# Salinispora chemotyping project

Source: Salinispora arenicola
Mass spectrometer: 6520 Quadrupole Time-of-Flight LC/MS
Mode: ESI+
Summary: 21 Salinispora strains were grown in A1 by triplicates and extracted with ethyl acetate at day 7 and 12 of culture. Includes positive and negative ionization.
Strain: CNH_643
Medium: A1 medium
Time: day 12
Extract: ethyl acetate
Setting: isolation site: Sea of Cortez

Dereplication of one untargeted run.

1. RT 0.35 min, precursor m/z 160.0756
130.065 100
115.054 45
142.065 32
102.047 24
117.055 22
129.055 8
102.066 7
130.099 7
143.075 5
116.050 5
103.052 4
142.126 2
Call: C10H10NO+; most likely C10H9NO as [M+H]+. No structure assigned. Estimated probability 0.98.
Fragment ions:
102.047: C8H6+•
115.054: C9H7+ (CH3NO lost)
116.050: C8H6N+ (C2H4O lost)
130.065: C9H8N+ (CH2O lost)
142.065: C10H8N+ (H2O lost)

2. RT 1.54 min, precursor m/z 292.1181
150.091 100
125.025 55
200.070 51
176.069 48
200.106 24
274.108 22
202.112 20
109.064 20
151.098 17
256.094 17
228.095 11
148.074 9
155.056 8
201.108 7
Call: C15H18NO5+; most likely C15H17NO5 as [M+H]+. No structure assigned. Estimated probability 0.81.
Fragment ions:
109.064: C7H9O+ (C8H9NO4 lost)
150.091: C9H12NO+ (C6H6O4 lost)
151.098: C9H13NO+•
176.069: C10H10NO2+ (C5H8O3 lost)
200.070: C12H10NO2+ (C3H8O3 lost)
200.106: C13H14NO+ (C2H4O4 lost)
274.108: C15H16NO4+ (H2O lost)

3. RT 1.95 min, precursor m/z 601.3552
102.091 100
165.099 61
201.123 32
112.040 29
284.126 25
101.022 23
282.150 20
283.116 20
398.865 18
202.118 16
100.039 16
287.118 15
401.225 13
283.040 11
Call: [M+H]+ of C27H48N6O9: deferrioxamine E, O=C1CCC(O)=NCCCCCN(O)C(=O)CCC(O)=NCCCCCN(O)C(=O)CCC(O)=NCCCCCN1O. Estimated probability 0.91.
Fragment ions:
100.039: C4H6NO2+
102.091: C5H12NO+
112.040: C5H6NO2+
165.099: C4H13N4O3+
201.123: C9H17N2O3+
202.118: C8H16N3O3+
282.150: C18H20NO2+
Candidates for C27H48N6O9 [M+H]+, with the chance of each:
deferrioxamine E, O=C1CCC(O)=NCCCCCN(O)C(=O)CCC(O)=NCCCCCN(O)C(=O)CCC(O)=NCCCCCN1O (91%)
not listed (9%)
